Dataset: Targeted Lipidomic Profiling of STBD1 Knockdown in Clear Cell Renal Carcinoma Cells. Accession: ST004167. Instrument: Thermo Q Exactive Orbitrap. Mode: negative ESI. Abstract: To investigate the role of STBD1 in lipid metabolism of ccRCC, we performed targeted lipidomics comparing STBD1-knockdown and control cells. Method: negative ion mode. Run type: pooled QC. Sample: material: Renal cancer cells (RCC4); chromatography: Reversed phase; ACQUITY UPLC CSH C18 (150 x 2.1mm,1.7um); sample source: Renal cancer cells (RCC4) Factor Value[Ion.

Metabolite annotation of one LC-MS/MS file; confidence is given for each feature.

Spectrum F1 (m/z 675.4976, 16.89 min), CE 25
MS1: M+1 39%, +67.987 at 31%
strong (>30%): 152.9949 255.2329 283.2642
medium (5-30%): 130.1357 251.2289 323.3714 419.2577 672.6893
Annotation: PA 16:0_18:0, C37H73O8P, [M-H]-; phosphatidic acid by its class-specific fragments.
Annotated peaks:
  419.2577 C21H40O6P-
  283.2642 C18H35O2-
  255.2329 C16H31O2-
  152.9949 C3H6O5P-

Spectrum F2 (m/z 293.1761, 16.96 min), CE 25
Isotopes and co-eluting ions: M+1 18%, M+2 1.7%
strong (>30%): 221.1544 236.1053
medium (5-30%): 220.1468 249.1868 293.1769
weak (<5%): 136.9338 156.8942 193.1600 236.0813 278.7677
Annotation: Composition C17H25O4-; not identified further.
Annotated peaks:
  293.1769 C17H25O4- precursor
  249.1868 C16H25O2- loss of CO2
  236.1053 C13H16O4-•
  221.1544 C14H21O2- loss of C3H4O2
  220.1468 C14H20O2-•
  193.1600 C13H21O-

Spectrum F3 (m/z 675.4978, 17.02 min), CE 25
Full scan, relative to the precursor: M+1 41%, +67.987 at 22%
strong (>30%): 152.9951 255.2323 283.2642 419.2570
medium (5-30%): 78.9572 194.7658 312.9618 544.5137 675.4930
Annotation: [M-H]- of PA 16:0_18:0, C37H73O8P (rule-based lipid annotation).
Annotated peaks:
  675.4930 C37H72O8P- precursor
  419.2570 C21H40O6P-
  283.2642 C18H35O2-
  255.2323 C16H31O2-
  152.9951 C3H6O5P-

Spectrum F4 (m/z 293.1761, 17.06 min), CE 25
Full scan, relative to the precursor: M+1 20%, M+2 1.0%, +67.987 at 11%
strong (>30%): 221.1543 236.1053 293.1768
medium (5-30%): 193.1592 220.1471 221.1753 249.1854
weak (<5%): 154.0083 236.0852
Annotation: Composition C17H25O4-; not identified further.
Annotated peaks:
  293.1768 C17H25O4- precursor
  249.1854 C16H25O2- loss of CO2
  236.1053 C13H16O4-•
  221.1543 C14H21O2- loss of C3H4O2
  220.1471 C14H20O2-•
  193.1592 C13H21O-

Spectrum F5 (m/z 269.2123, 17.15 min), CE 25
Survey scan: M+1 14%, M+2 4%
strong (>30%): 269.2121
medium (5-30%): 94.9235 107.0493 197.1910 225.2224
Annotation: Composition C16H29O3-; not identified further.
Annotated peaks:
  269.2121 C16H29O3- precursor
  225.2224 C15H29O- loss of CO2
  197.1910 C13H25O- loss of C3H4O2
  107.0493 C7H7O-

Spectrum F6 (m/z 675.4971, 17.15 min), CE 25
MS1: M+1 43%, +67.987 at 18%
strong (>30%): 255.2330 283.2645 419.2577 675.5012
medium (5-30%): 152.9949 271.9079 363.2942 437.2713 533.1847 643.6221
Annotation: Level 3: PA 16:0_18:0 | C37H73O8P | [M-H]-.
Annotated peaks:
  675.5012 C37H72O8P- precursor
  419.2577 C21H40O6P-
  283.2645 C18H35O2-
  255.2330 C16H31O2-
  152.9949 C3H6O5P-

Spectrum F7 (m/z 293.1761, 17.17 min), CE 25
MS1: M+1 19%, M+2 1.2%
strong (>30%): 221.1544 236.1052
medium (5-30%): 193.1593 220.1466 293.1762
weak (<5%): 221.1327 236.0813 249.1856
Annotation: Composition C17H25O4-; not identified further.
Annotated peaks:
  293.1762 C17H25O4- precursor
  249.1856 C16H25O2- loss of CO2
  236.1052 C13H16O4-•
  221.1544 C14H21O2- loss of C3H4O2
  221.1327 C17H17- loss of H8O4
  220.1466 C14H20O2-•
  193.1593 C13H21O-

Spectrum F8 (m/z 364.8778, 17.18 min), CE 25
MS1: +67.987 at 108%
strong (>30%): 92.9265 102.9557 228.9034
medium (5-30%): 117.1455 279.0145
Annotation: No confident match or formula.

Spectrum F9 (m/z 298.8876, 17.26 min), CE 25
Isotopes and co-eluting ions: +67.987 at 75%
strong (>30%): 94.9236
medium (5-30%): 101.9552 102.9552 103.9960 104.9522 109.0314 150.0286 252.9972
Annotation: No annotation.

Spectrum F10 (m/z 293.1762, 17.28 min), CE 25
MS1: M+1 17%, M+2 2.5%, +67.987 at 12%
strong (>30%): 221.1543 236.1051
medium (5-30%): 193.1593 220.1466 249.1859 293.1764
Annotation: Composition C17H25O4-; not identified further.
Annotated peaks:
  293.1764 C17H25O4- precursor
  249.1859 C16H25O2- loss of CO2
  236.1051 C13H16O4-•
  221.1543 C14H21O2- loss of C3H4O2
  220.1466 C14H20O2-•
  193.1593 C13H21O-

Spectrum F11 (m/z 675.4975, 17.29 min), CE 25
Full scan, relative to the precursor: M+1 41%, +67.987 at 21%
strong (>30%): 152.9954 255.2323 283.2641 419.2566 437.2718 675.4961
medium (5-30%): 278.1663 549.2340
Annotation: [M-H]- of PA 16:0_18:0, C37H73O8P (rule-based lipid annotation).
Annotated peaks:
  675.4961 C37H72O8P- precursor
  419.2566 C21H40O6P-
  283.2641 C18H35O2-
  255.2323 C16H31O2-
  152.9954 C3H6O5P-

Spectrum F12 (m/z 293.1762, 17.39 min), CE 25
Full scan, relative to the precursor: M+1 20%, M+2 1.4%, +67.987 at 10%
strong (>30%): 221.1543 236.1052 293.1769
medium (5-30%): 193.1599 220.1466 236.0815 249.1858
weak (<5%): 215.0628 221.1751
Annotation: Composition C17H25O4-; not identified further.
Annotated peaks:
  293.1769 C17H25O4- precursor
  249.1858 C16H25O2- loss of CO2
  236.1052 C13H16O4-•
  221.1543 C14H21O2- loss of C3H4O2
  220.1466 C14H20O2-•
  193.1599 C13H21O-

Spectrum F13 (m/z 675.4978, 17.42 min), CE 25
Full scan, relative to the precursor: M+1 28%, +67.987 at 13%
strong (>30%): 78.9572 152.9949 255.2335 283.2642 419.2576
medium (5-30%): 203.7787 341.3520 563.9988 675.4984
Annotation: [M-H]- of PA 16:0_18:0, C37H73O8P (rule-based lipid annotation). Branching and the place of the chain on the backbone are not determined.
Annotated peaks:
  675.4984 C37H72O8P- precursor
  419.2576 C21H40O6P-
  283.2642 C18H35O2-
  255.2335 C16H31O2-
  152.9949 C3H6O5P-

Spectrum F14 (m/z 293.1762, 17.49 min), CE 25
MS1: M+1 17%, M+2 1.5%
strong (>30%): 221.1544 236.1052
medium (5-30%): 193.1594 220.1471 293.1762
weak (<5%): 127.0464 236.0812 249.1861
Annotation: Composition C17H25O4-; not identified further.
Annotated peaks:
  293.1762 C17H25O4- precursor
  236.1052 C13H16O4-•
  221.1544 C14H21O2- loss of C3H4O2
  220.1471 C14H20O2-•
  193.1594 C13H21O-

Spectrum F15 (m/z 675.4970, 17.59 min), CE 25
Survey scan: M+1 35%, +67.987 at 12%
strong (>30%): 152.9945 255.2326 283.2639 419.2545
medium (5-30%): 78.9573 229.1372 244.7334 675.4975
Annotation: [M-H]- of PA 16:0_18:0, C37H73O8P (rule-based lipid annotation). The spectrum gives chain length, not branching or attachment site.
Annotated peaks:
  675.4975 C37H72O8P- precursor
  283.2639 C18H35O2-
  255.2326 C16H31O2-

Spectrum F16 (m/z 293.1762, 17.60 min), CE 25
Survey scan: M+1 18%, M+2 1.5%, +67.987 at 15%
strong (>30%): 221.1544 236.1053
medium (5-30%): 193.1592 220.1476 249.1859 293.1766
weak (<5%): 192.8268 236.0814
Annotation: Composition C17H25O4-; not identified further.
Annotated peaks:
  293.1766 C17H25O4- precursor
  249.1859 C16H25O2- loss of CO2
  236.1053 C13H16O4-•
  221.1544 C14H21O2- loss of C3H4O2
  220.1476 C14H20O2-•
  193.1592 C13H21O-

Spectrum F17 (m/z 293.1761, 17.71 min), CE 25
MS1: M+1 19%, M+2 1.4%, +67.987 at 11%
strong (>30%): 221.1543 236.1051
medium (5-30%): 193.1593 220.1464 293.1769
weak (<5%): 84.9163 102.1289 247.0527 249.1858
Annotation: Composition C17H25O4-; not identified further.
Annotated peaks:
  293.1769 C17H25O4- precursor
  249.1858 C16H25O2- loss of CO2
  236.1051 C13H16O4-•
  221.1543 C14H21O2- loss of C3H4O2
  220.1464 C14H20O2-•
  193.1593 C13H21O-

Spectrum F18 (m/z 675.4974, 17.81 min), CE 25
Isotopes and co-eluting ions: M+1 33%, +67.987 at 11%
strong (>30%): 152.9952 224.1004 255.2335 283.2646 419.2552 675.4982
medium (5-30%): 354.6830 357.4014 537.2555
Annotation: [M-H]- of PA 16:0_18:0, C37H73O8P (rule-based lipid annotation). The spectrum gives chain length, not branching or attachment site.
Annotated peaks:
  675.4982 C37H72O8P- precursor
  283.2646 C18H35O2-
  255.2335 C16H31O2-
  152.9952 C3H6O5P-

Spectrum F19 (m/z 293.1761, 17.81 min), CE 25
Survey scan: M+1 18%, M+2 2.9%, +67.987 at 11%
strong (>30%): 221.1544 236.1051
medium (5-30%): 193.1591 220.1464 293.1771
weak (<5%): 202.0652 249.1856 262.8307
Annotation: Composition C17H25O4-; not identified further.
Annotated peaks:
  293.1771 C17H25O4- precursor
  249.1856 C16H25O2- loss of CO2
  236.1051 C13H16O4-•
  221.1544 C14H21O2- loss of C3H4O2
  220.1464 C14H20O2-•
  193.1591 C13H21O-

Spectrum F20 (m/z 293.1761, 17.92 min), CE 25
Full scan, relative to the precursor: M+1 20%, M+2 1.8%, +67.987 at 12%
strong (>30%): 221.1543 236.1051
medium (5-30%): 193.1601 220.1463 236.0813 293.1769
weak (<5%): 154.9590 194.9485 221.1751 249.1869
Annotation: Composition C17H25O4-; not identified further.
Annotated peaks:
  293.1769 C17H25O4- precursor
  236.1051 C13H16O4-•
  221.1543 C14H21O2- loss of C3H4O2
  220.1463 C14H20O2-•
  193.1601 C13H21O-

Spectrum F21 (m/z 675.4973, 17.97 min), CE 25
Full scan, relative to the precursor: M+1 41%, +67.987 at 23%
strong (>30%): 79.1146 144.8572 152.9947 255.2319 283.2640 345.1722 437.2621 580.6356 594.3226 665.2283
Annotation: Fragments are those of a phosphatidic acid. Mass fits PA 16:0_18:0, C37H73O8P, as [M-H]-. The spectrum gives chain length, not branching or attachment site.
Annotated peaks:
  283.2640 C18H35O2-
  255.2319 C16H31O2-

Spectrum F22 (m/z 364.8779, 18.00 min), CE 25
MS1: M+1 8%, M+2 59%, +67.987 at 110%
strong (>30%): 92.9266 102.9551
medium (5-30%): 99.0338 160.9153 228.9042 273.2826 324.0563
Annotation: No annotation.

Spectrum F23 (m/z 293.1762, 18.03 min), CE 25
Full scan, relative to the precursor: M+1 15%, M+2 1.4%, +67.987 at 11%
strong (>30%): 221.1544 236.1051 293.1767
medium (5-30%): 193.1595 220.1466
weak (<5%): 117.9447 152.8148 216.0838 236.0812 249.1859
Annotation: Composition C17H25O4-; not identified further.
Annotated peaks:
  293.1767 C17H25O4- precursor
  236.1051 C13H16O4-•
  221.1544 C14H21O2- loss of C3H4O2
  220.1466 C14H20O2-•
  193.1595 C13H21O-

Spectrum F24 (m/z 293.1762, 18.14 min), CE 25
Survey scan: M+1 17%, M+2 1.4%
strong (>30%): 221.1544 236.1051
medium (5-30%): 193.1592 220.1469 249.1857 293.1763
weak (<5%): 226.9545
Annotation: Composition C17H25O4-; not identified further.
Annotated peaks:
  293.1763 C17H25O4- precursor
  249.1857 C16H25O2- loss of CO2
  236.1051 C13H16O4-•
  221.1544 C14H21O2- loss of C3H4O2
  220.1469 C14H20O2-•
  193.1592 C13H21O-

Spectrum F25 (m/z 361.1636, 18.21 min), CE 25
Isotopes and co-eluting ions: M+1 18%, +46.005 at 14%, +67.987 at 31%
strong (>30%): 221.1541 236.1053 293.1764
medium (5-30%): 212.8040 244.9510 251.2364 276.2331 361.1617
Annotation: C18H26NaO6-; most likely C17H26O4 as [M-H+HCOONa]-. No structure assigned. This ion alone may not settle the call.
Annotated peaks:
  361.1617 C18H26NaO6- precursor
  293.1764 C17H25O4- loss of CHNaO2
  236.1053 C13H16O4-•
  221.1541 C14H21O2-

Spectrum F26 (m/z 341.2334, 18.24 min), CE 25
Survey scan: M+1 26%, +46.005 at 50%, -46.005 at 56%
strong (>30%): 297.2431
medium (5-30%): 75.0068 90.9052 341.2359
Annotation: Composition C19H33O5-; not identified further.
Annotated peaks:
  341.2359 C19H33O5- precursor
  297.2431 C18H33O3- loss of CO2

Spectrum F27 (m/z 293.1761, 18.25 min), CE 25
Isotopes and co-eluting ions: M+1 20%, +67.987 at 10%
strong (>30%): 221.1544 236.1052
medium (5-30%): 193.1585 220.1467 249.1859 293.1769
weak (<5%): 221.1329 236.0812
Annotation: Composition C17H25O4-; not identified further.
Annotated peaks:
  293.1769 C17H25O4- precursor
  249.1859 C16H25O2- loss of CO2
  236.1052 C13H16O4-•
  221.1544 C14H21O2- loss of C3H4O2
  220.1467 C14H20O2-•

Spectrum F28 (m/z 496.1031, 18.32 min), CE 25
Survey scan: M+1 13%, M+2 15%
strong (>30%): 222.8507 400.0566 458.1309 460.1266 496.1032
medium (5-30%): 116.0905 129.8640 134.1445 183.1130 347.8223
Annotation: Unassigned.

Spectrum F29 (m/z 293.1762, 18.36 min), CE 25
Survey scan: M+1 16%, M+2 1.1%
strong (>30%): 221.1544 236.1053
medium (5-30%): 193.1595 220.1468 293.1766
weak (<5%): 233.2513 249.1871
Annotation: Composition C17H25O4-; not identified further.
Annotated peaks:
  293.1766 C17H25O4- precursor
  236.1053 C13H16O4-•
  221.1544 C14H21O2- loss of C3H4O2
  220.1468 C14H20O2-•
  193.1595 C13H21O-

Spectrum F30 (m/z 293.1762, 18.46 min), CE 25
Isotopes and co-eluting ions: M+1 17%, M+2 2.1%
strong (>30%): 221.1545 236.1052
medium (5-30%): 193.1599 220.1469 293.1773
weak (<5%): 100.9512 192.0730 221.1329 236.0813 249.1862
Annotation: Composition C17H25O4-; not identified further.
Annotated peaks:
  293.1773 C17H25O4- precursor
  249.1862 C16H25O2- loss of CO2
  236.1052 C13H16O4-•
  221.1545 C14H21O2- loss of C3H4O2
  220.1469 C14H20O2-•
  193.1599 C13H21O-
